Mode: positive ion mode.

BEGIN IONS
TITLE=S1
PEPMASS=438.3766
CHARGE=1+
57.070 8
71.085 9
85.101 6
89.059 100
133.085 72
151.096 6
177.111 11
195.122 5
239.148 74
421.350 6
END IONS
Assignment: Likely formula C23H48O6 ([M+NH4]+, ion C23H52NO6+). Likely class: Organooxygen compounds. Elutes at 11.1 min.
Fragment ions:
- m/z 57.070 C4H9+
- m/z 71.085 C5H11+
- m/z 85.101 C6H13+
- m/z 151.096 C6H15O4+
- m/z 195.122 C8H19O5+
- m/z 239.148 C10H23O6+
- m/z 421.350 C23H49O6+
Possible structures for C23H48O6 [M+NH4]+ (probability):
- 22% 2-[2-[2-[2-(2-tridecoxyethoxy)ethoxy]ethoxy]ethoxy]ethanol, CCCCCCCCCCCCCOCCOCCOCCOCCOCCO
- 5% CCCCCCCCCCCC(C)OCCOCCOCCOCCOCCO (in silico)
- 73% none of these

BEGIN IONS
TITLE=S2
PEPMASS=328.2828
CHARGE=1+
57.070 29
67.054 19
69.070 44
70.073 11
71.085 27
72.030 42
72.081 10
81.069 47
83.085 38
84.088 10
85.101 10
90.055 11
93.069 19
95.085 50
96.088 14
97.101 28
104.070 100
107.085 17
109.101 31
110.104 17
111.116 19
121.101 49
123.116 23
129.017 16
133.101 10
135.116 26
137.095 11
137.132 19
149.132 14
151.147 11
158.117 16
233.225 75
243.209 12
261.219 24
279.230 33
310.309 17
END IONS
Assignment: Ion formula C19H38NO3+; adduct and structure open. Elutes at 11.1 min.
Fragment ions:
- m/z 57.070 C4H9+
- m/z 67.054 C5H7+
- m/z 69.070 C5H9+
- m/z 71.085 C5H11+
- m/z 81.069 C6H9+
- m/z 83.085 C6H11+
- m/z 85.101 C6H13+
- m/z 93.069 C7H9+
- m/z 95.085 C7H11+
- m/z 97.101 C7H13+
- m/z 107.085 C8H11+
- m/z 109.101 C8H13+
- m/z 111.116 C8H15+
- m/z 121.101 C9H13+
- m/z 123.116 C9H15+
- m/z 133.101 C10H13+
- m/z 135.116 C10H15+
- m/z 137.095 C9H13O+
- m/z 137.132 C10H17+
- m/z 149.132 C11H17+
- m/z 151.147 C11H19+
- m/z 158.117 C8H16NO2+
- m/z 233.225 C17H29+
- m/z 243.209 C18H27+
- m/z 261.219 C18H29O+
- m/z 279.230 C18H31O2+

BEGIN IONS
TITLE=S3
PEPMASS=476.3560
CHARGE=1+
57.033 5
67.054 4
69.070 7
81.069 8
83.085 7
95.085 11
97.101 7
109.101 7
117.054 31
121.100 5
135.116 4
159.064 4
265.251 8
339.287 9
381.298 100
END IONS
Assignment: Likely formula C25H46O7 ([M+NH4]+, ion C25H50NO7+). Elutes at 11.1 min.
Fragment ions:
- m/z 57.033 C3H5O+
- m/z 67.054 C5H7+
- m/z 69.070 C5H9+
- m/z 81.069 C6H9+
- m/z 83.085 C6H11+
- m/z 95.085 C7H11+
- m/z 97.101 C7H13+
- m/z 109.101 C8H13+
- m/z 117.054 C5H9O3+
- m/z 121.100 C9H13+
- m/z 135.116 C10H15+
- m/z 159.064 C7H11O4+
- m/z 265.251 C18H33O+
- m/z 339.287 C21H39O3+
- m/z 381.298 C23H41O4+
Possible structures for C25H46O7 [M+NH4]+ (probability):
- 9% CCCCCCCCCCCCCCCC(CC(=O)OC(CO)COC(C)=O)OC(C)=O
- 91% none of these

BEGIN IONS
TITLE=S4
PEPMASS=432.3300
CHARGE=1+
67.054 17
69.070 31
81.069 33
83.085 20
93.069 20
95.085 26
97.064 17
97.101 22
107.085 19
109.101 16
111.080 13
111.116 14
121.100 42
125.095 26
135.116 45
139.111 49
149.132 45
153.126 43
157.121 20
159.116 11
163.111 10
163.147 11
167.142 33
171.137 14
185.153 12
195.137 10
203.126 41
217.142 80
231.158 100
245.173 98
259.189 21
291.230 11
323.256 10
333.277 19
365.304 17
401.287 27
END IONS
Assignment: Likely formula C23H42O6 ([M+NH4]+, ion C23H46NO6+). Elutes at 11.0 min.
Fragment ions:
- m/z 67.054 C5H7+
- m/z 69.070 C5H9+
- m/z 81.069 C6H9+
- m/z 83.085 C6H11+
- m/z 93.069 C7H9+
- m/z 95.085 C7H11+
- m/z 97.064 C6H9O+
- m/z 97.101 C7H13+
- m/z 107.085 C8H11+
- m/z 109.101 C8H13+
- m/z 111.080 C7H11O+
- m/z 111.116 C8H15+
- m/z 121.100 C9H13+
- m/z 125.095 C8H13O+
- m/z 135.116 C10H15+
- m/z 139.111 C9H15O+
- m/z 149.132 C11H17+
- m/z 153.126 C10H17O+
- m/z 157.121 C9H17O2+
- m/z 159.116 C12H15+
- m/z 163.111 C11H15O+
- m/z 163.147 C12H19+
- m/z 167.142 C11H19O+
- m/z 171.137 C10H19O2+
- m/z 185.153 C11H21O2+
- m/z 195.137 C12H19O2+
- m/z 203.126 C10H19O4+
- m/z 217.142 C11H21O4+
- m/z 231.158 C12H23O4+
- m/z 245.173 C13H25O4+
- m/z 259.189 C14H27O4+
- m/z 323.256 C20H35O3+
- m/z 333.277 C22H37O2+
- m/z 401.287 C22H41O6+

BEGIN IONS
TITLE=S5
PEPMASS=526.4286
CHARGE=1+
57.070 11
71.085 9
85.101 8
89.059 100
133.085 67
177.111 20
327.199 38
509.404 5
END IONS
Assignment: Likely formula C27H56O8 ([M+NH4]+, ion C27H60NO8+). Likely class: Organooxygen compounds. Elutes at 11.0 min.
Fragment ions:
- m/z 57.070 C4H9+
- m/z 71.085 C5H11+
- m/z 85.101 C6H13+
- m/z 327.199 C14H31O8+
Possible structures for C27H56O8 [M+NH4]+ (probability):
- 19% CCCCCCCCCCCCCOCCOCCOCCOCCOCCOCCOCCO
- 10% CCCCCCCCCCCC(C)OCCOCCOCCOCCOCCOCCOCCO (in silico)
- 71% none of these

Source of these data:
Listed for the study as a whole: environmental samples, Synechococcus
Mass spectrometer: Q Exactive Plus
Preparation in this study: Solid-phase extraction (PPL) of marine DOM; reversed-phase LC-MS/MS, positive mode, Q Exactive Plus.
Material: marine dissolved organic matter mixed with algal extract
Method: positive mode MS2, Q Exactive Plus
Data set: DOM Inter-Laboratory-LCMS-2021-Lab030
Tags: DOM, Interlab study
MassIVE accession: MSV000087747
